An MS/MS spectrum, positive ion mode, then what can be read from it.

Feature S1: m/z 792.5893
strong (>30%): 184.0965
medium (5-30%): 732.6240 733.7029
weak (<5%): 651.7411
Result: The ion is C46H83NO7P+. Likely class: Glycerophospholipids. Eluted at 19.5 min.

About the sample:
Species: Homo sapiens
Acquired on: LTQ Velos ETD
Sample metadata: material: blood plasma; clinical group: undiagnosed disease network participant (proband or relative); method: LC-MS/MS lipidomics positive mode
Data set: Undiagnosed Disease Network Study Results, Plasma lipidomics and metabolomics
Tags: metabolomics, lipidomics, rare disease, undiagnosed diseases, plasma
